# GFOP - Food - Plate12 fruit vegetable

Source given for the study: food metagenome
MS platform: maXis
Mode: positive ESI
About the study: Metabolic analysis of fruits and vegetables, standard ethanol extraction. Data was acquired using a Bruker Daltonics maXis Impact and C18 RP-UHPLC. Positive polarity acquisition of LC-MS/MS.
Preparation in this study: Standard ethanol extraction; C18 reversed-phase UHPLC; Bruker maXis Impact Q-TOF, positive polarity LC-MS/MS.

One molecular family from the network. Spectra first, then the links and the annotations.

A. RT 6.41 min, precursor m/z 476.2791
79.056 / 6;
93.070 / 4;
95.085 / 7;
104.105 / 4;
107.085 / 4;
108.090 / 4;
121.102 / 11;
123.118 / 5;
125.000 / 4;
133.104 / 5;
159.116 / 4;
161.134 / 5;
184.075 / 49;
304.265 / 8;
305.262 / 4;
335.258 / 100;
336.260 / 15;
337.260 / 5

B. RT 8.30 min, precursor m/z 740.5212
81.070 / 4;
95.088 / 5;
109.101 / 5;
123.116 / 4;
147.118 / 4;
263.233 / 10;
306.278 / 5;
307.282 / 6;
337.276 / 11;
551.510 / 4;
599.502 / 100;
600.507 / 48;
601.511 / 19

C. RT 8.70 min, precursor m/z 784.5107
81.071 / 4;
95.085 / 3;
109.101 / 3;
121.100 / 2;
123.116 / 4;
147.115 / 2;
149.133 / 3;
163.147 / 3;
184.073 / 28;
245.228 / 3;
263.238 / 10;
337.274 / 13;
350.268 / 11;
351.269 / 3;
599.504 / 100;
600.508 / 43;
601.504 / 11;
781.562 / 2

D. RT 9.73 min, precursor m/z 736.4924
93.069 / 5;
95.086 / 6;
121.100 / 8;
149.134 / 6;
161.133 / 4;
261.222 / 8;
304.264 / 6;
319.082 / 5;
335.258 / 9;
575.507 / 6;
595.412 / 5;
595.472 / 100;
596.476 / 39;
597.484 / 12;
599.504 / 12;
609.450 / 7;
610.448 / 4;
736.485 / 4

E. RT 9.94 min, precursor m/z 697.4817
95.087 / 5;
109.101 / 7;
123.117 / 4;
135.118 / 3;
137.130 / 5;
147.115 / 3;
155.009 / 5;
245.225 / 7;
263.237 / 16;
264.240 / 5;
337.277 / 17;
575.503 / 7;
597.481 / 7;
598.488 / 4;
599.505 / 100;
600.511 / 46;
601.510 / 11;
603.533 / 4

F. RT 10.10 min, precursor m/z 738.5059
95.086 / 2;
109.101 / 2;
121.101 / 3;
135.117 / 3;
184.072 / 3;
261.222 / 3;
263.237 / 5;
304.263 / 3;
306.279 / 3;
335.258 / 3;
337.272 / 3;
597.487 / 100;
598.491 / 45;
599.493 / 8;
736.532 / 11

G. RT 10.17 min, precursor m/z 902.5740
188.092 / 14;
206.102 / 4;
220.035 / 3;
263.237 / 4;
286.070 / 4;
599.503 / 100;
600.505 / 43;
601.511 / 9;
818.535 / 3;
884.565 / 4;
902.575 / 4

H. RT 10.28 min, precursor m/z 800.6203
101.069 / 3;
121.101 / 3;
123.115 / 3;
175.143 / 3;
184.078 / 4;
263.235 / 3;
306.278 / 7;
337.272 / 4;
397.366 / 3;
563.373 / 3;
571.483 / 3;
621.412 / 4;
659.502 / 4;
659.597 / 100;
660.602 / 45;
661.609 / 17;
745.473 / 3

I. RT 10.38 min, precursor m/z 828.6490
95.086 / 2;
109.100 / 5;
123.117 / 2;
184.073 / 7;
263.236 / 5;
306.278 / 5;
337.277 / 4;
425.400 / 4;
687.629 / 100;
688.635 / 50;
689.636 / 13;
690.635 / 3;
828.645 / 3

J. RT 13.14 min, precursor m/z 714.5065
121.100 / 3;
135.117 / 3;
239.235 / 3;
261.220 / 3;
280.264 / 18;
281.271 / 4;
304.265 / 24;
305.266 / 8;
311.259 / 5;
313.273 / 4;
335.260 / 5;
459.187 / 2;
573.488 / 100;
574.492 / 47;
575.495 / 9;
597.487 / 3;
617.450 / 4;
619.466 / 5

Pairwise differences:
B - F: 2.015 (+H2)
C - B: 43.990 (+CO2)
H - B: 60.099 (+C4H12)
B - E: 43.040 (+C2H5N)
G - B: 162.053 (+C6H10O5)
B - J: 26.015 (+C2H2)
I - F: 90.143 (+C6H18)
F - D: 2.013 (+H2)
F - A: 262.227 (+C18H30O)

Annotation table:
B: Fragments are those of a phosphatidylethanolamine. Mass fits PE 36:4, C41H74NO8P, as [M+H]+. Sum composition; the individual chains are not resolved.
F: Lipid: PE 36:5 (C41H72NO8P, [M+H]+). Only the total of carbons and double bonds is known.
C: PS 36:4, C42H74NO10P, [M+H]+; phosphatidylserine by its class-specific fragments.
H: [M+H]+ of PE 40:2, C45H86NO8P (rule-based lipid annotation).
E: Likely formula C39H69O8P ([M+H]+, ion C39H70O8P+). Class: Glycerophospholipids. Confidence 0.96.
G: Likely formula C47H84NO13P ([M+H]+, ion C47H85NO13P+). Class: Glycerophospholipids.
J: Fragments are those of a phosphatidylethanolamine. Mass fits PE 34:3, C39H72NO8P, as [M+H]+.
I: The ion is C47H91NO8P+.
D: PE 36:6, C41H70NO8P, [M+H]+; phosphatidylethanolamine by its class-specific fragments.
A: The ion is C23H43NO7P+. Class: Glycerophospholipids. Confidence 1.00.
